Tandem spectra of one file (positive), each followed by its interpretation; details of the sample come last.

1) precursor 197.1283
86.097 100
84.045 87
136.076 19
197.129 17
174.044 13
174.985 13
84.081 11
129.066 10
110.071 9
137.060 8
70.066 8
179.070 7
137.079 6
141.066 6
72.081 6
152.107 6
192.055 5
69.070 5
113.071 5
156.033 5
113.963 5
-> The ion is C10H17N2O2+. Likely class: Carboxylic acids and derivatives. tR 1.0 min.
Peak assignments: 197.129 C10H17N2O2+ (precursor); 152.107 C9H14NO+; 141.066 C6H9N2O2+; 137.060 C8H9O2+; 136.076 C8H10NO+; 129.066 C5H9N2O2+; 113.071 C5H9N2O+; 86.097 C5H12N+; 84.081 C5H10N+; 84.045 C4H6NO+; 72.081 C4H10N+; 70.066 C4H8N+; 69.070 C5H9+
Possible structures for C10H16N2O2 [M+H]+ (probability): Fasoracetam, O=C1CCC(C(=O)N2CCCCC2)N1: 0.17; something else: 0.83

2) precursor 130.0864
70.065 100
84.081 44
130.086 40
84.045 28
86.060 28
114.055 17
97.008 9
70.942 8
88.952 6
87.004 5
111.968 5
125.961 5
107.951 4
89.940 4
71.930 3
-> The ion is C6H12NO2+. tR 1.1 min.
Peak assignments: 130.086 C6H12NO2+ (precursor); 114.055 C5H8NO2+; 86.060 C4H8NO+; 84.081 C5H10N+; 84.045 C4H6NO+; 70.065 C4H8N+

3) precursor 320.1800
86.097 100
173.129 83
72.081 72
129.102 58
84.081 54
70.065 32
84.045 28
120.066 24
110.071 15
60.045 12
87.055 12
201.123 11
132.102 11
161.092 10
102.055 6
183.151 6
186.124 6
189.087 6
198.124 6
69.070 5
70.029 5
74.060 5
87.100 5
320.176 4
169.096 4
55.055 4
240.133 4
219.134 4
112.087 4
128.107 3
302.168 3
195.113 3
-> Ion C13H26N3O6+, likely [M+H]+ of C13H25N3O6; structure open. tR 1.4 min.
Peak assignments: 201.123 C9H17N2O3+; 198.124 C9H16N3O2+; 189.087 C7H13N2O4+; 186.124 C8H16N3O2+; 173.129 C8H17N2O2+; 169.096 C8H13N2O2+; 161.092 C6H13N2O3+; 132.102 C6H14NO2+; 129.102 C6H13N2O+; 120.066 C4H10NO3+; 110.071 C5H8N3+; 102.055 C4H8NO2+; 87.055 C3H7N2O+; 86.097 C5H12N+; 84.081 C5H10N+; 84.045 C4H6NO+; 74.060 C3H8NO+; 72.081 C4H10N+; 70.065 C4H8N+; 70.029 C3H4NO+; 69.070 C5H9+; 60.045 C2H6NO+
Possible structures for C13H25N3O6 [M+H]+ (probability): Ser-Leu-Thr, CC(C)CC(NC(=O)C(N)CO)C(=O)NC(C(=O)O)C(C)O: 0.30; Ser-Ile-Thr, CCC(C)C(NC(=O)C(N)CO)C(=O)NC(C(=O)O)C(C)O: 0.12; something else: 0.58

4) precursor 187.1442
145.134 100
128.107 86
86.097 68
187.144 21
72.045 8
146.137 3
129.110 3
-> Putatively N-(5-acetamidopentyl)acetamide (C9H18N2O2, [M+H]+): O=C(C)NCCCCCNC(C)=O. Class: Organic acids and derivatives > Carboxylic acids and derivatives. tR 1.2 min.
Peak assignments: 187.144 C9H19N2O2+ (precursor); 145.134 C7H17N2O+; 128.107 C7H14NO+ from *CCCCCNC(C)=O; 86.097 C5H12N+; 72.045 C3H6NO+

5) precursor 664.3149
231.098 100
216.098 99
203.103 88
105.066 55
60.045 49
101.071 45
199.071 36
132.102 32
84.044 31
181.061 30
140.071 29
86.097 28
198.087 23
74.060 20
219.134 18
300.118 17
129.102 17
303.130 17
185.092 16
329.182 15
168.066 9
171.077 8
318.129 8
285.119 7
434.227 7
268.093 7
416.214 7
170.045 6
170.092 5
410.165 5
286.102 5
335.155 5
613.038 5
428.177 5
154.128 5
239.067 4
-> Ion C26H46N7O13+, likely [M+H]+ of C26H45N7O13; structure open. Likely class: Carboxylic acids and derivatives. tR 1.5 min.
Peak assignments: 268.093 C11H14N3O5+; 231.098 C9H15N2O5+; 219.134 C9H19N2O4+; 216.098 C8H14N3O4+; 203.103 C8H15N2O4+; 199.071 C8H11N2O4+; 198.087 C8H12N3O3+; 185.092 C8H13N2O3+; 181.061 C8H9N2O3+; 171.077 C7H11N2O3+; 170.092 C7H12N3O2+; 170.045 C7H8NO4+; 168.066 C8H10NO3+; 140.071 C7H10NO2+; 132.102 C6H14NO2+; 129.102 C6H13N2O+; 105.066 C3H9N2O2+; 101.071 C4H9N2O+; 86.097 C5H12N+; 84.044 C4H6NO+; 74.060 C3H8NO+; 60.045 C2H6NO+

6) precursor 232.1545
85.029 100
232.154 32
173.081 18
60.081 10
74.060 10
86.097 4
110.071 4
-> [M]+ of CAR 4:0, C11H22NO4; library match, given at the level the spectrum supports. tR 0.8 min.
Peak assignments: 232.154 C11H22NO4+ (precursor); 173.081 C8H13O4+; 85.029 C4H5O2+; 60.081 C3H10N+

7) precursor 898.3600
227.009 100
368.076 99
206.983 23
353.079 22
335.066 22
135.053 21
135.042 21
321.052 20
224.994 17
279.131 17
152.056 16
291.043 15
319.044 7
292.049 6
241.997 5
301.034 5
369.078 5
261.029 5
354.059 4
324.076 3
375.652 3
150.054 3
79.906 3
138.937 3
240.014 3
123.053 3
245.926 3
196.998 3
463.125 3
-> No confident match or formula. tR 1.1 min.

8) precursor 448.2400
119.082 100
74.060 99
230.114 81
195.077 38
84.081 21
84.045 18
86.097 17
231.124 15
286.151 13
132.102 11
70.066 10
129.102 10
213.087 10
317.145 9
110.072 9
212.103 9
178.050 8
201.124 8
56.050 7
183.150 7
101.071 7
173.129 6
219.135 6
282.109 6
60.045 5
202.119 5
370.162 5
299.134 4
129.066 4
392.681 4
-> Ion C18H34N5O8+, likely [M+H]+ of C18H33N5O8; structure open. tR 1.4 min.
Peak assignments: 317.145 C12H21N4O6+; 231.124 C12H15N4O+; 230.114 C9H16N3O4+; 219.135 C9H19N2O4+; 213.087 C9H13N2O4+; 212.103 C9H14N3O3+; 202.119 C8H16N3O3+; 201.124 C9H17N2O3+; 195.077 C9H11N2O3+; 183.150 C10H19N2O+; 178.050 C9H8NO3+; 173.129 C8H17N2O2+; 132.102 C6H14NO2+; 129.102 C6H13N2O+; 119.082 C4H11N2O2+; 110.072 C5H8N3+; 101.071 C4H9N2O+; 86.097 C5H12N+; 84.081 C5H10N+; 84.045 C4H6NO+; 74.060 C3H8NO+; 70.066 C4H8N+; 60.045 C2H6NO+; 56.050 C3H6N+
Possible structures for C18H33N5O8 [M+H]+ (probability): CC(C)CC(NC(=O)C(CO)NC(=O)C(CCC(N)=O)NC(=O)C(N)C(C)O)C(=O)O (in silico): 0.15; CCC(C)C(NC(=O)C(CO)NC(=O)C(CCC(N)=O)NC(=O)C(N)C(C)O)C(=O)O (in silico): 0.05; something else: 0.80

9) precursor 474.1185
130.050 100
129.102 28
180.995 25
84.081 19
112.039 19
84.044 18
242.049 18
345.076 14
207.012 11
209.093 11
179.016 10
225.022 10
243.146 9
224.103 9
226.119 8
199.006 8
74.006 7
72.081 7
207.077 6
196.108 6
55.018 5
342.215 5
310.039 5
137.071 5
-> Ion C18H24N3O10S+, likely [M+H]+ of C18H23N3O10S; structure open. Likely class: Carboxylic acids and derivatives. tR 1.1 min.
Peak assignments: 345.076 C13H17N2O7S+; 310.039 C13H12NO6S+; 242.049 C10H12NO4S+; 226.119 C10H16N3O3+; 225.022 C10H9O4S+; 224.103 C10H14N3O3+; 209.093 C10H13N2O3+; 207.077 C10H11N2O3+; 207.012 C10H7O3S+; 199.006 C8H7O4S+; 196.108 C9H14N3O2+; 180.995 C8H5O3S+; 179.016 C9H7O2S+; 137.071 C7H9N2O+; 130.050 C5H8NO3+; 129.102 C6H13N2O+; 112.039 C5H6NO2+; 84.081 C5H10N+; 84.044 C4H6NO+; 74.006 C2H4NS+; 72.081 C4H10N+; 55.018 C3H3O+
Possible structures for C18H23N3O10S [M+H]+ (probability): NC(CCC(=O)NC(CSc1cc(CC(=O)O)cc(O)c1O)C(=O)NCC(=O)O)C(=O)O (in silico): 0.12; NC(CCC(=O)NC(CSc1cc(C(O)C(=O)O)ccc1O)C(=O)NCC(=O)O)C(=O)O (in silico): 0.05; something else: 0.83

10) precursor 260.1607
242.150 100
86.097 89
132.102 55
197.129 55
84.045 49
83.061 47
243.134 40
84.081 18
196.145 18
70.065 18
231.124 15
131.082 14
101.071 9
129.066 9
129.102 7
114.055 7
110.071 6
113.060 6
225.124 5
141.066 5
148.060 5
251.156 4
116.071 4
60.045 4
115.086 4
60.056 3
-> Ion C11H22N3O4+, likely [M+H]+ of C11H21N3O4; structure open. Likely class: Carboxylic acids and derivatives. tR 0.8 min.
Peak assignments: 243.134 C11H19N2O4+; 242.150 C11H20N3O3+; 225.124 C11H17N2O3+; 197.129 C10H17N2O2+; 196.145 C10H18N3O+; 148.060 C5H10NO4+; 141.066 C6H9N2O2+; 132.102 C6H14NO2+; 131.082 C5H11N2O2+; 129.102 C6H13N2O+; 129.066 C5H9N2O2+; 114.055 C5H8NO2+; 113.060 C6H9O2+; 110.071 C5H8N3+; 101.071 C4H9N2O+; 86.097 C5H12N+; 84.081 C5H10N+; 84.045 C4H6NO+; 83.061 C4H7N2+; 70.065 C4H8N+
Possible structures for C11H21N3O4 [M+H]+ (probability): Gln-Ile, CCC(C)C(NC(=O)C(N)CCC(N)=O)C(=O)O: 0.10; Gln-Leu, CC(C)CC(NC(=O)C(N)CCC(N)=O)C(=O)O: 0.06; something else: 0.84

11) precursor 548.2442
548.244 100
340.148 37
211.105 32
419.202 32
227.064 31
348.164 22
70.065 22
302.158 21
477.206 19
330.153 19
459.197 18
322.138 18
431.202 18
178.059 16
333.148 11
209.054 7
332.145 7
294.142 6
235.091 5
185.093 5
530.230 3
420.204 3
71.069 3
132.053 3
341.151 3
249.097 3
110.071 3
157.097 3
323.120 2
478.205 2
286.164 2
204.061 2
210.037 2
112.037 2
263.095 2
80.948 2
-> Ion C22H35N7NaO8+, likely [M+Na]+ of C22H35N7O8; structure open. Likely class: Polypeptides. tR 0.8 min.
Peak assignments: 548.244 C22H35N7NaO8+ (precursor); 478.205 C20H28N7O7+; 477.206 C19H30N6NaO7+; 459.197 C19H28N6NaO6+; 419.202 C17H28N6NaO5+; 227.064 C7H12N2NaO5+; 211.105 C8H16N2NaO3+; 178.059 C6H9N3NaO2+; 157.097 C7H13N2O2+; 132.053 C5H7N3Na+; 110.071 C5H8N3+; 70.065 C4H8N+

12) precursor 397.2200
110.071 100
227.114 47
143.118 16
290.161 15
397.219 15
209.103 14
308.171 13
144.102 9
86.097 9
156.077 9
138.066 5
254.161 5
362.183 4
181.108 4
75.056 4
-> Ion C17H29N6O5+, likely [M+H]+ of C17H28N6O5; structure open. Likely class: Polypeptides. tR 0.8 min.
Peak assignments: 397.219 C17H29N6O5+ (precursor); 362.183 C17H24N5O4+; 308.171 C14H22N5O3+; 290.161 C14H20N5O2+; 254.161 C11H20N5O2+; 227.114 C9H15N4O3+; 209.103 C9H13N4O2+; 181.108 C8H13N4O+; 156.077 C6H10N3O2+; 144.102 C7H14NO2+; 143.118 C7H15N2O+; 138.066 C6H8N3O+; 110.071 C5H8N3+; 86.097 C5H12N+
Possible structures for C17H28N6O5 [M+H]+ (probability): CC(C)CC(NC(=O)CN)C(=O)NC(Cc1cnc[nH]1)C(=O)NC(C)C(=O)O (in silico): 0.12; CCC(C)C(NC(=O)CN)C(=O)NC(Cc1cnc[nH]1)C(=O)NC(C)C(=O)O (in silico): 0.10; something else: 0.78

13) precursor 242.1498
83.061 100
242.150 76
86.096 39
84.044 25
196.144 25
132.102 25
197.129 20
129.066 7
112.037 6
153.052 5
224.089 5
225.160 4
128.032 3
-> The ion is C11H20N3O3+. Likely class: Carboxylic acids and derivatives. tR 0.9 min.
Peak assignments: 242.150 C11H20N3O3+ (precursor); 197.129 C10H17N2O2+; 196.144 C10H18N3O+; 132.102 C6H14NO2+; 129.066 C5H9N2O2+; 86.096 C5H12N+; 84.044 C4H6NO+; 83.061 C4H7N2+
Possible structures (probability): Gln-Leu, CC(C)CC(NC(=O)C(N)CCC(N)=O)C(=O)O as [M+H-H2O]+: 0.08; CC(C)CC1NC(=O)C(CCC(N)=O)NC1=O as [M+H]+: 0.06; Gln-Ile, CCC(C)C(NC(=O)C(N)CCC(N)=O)C(=O)O as [M+H-H2O]+: 0.03; something else: 0.83

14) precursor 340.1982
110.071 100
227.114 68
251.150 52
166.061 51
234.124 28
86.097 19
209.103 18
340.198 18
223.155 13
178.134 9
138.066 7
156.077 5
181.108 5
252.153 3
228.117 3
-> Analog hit: Histidinyl-Leucine | CC(C)CC(NC(=O)C(N)Cc1c[nH]cn1)C(=O)O | [M+H]+ | delta +71.0371 | +C3H5NO. 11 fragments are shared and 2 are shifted. Ion C15H26N5O4+, neutral C15H25N5O4. Treat the relationship as a lead only. tR 0.9 min.
Peak assignments: 340.198 C15H26N5O4+ (precursor); 251.150 C12H19N4O2+; 227.114 C9H15N4O3+; 223.155 C11H19N4O+; 209.103 C9H13N4O2+; 181.108 C8H13N4O+; 178.134 C10H16N3+; 166.061 C7H8N3O2+; 156.077 C6H10N3O2+; 138.066 C6H8N3O+; 110.071 C5H8N3+; 86.097 C5H12N+

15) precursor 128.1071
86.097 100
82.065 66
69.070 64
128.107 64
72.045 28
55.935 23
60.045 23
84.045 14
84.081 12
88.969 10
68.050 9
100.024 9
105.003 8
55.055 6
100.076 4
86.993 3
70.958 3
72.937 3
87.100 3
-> The ion is C7H14NO+. tR 1.4 min.
Peak assignments: 128.107 C7H14NO+ (precursor); 100.076 C5H10NO+; 86.097 C5H12N+; 84.081 C5H10N+; 84.045 C4H6NO+; 82.065 C5H8N+; 72.045 C3H6NO+; 69.070 C5H9+; 68.050 C4H6N+; 60.045 C2H6NO+; 55.055 C4H7+

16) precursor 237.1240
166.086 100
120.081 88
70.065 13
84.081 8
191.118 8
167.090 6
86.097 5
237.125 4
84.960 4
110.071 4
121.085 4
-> Ion C12H17N2O3+, likely [M+H]+ of C12H16N2O3; structure open. Likely class: Carboxylic acids and derivatives. tR 1.4 min.
Peak assignments: 237.125 C12H17N2O3+ (precursor); 191.118 C11H15N2O+; 166.086 C9H12NO2+; 120.081 C8H10N+; 86.097 C5H12N+; 84.081 C5H10N+; 70.065 C4H8N+
Possible structures for C12H16N2O3 [M+H]+ (probability): Ala-phe, CC(N)C(=O)NC(Cc1ccccc1)C(=O)O: 0.30; something else: 0.70

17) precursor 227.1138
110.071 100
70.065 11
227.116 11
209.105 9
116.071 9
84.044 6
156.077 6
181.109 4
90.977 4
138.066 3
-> The ion is C9H15N4O3+. Co-elutes with scan 12, which gives this ion as a fragment: possibly formed in the source. tR 0.8 min.
Peak assignments: 227.116 C9H15N4O3+ (precursor); 181.109 C8H13N4O+; 156.077 C6H10N3O2+; 116.071 C5H10NO2+; 110.071 C5H8N3+; 84.044 C4H6NO+; 70.065 C4H8N+

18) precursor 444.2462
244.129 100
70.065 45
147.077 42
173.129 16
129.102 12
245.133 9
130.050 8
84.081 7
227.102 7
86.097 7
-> Ion C19H34N5O7+, likely [M+H]+ of C19H33N5O7; structure open. tR 1.4 min.
Peak assignments: 244.129 C10H18N3O4+; 227.102 C10H15N2O4+; 173.129 C8H17N2O2+; 147.077 C5H11N2O3+; 130.050 C5H8NO3+; 129.102 C6H13N2O+; 86.097 C5H12N+; 84.081 C5H10N+; 70.065 C4H8N+

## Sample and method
Species: Escherichia coli
MS platform: Q Exactive
Preparation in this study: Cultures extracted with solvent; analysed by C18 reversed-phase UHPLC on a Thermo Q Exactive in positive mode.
Method: C18 RP-UHPLC positive, Q Exactive
Title: cheese cultures - Jan 2018
Tags: cheese, bacteria, fungi, untargeted
Repository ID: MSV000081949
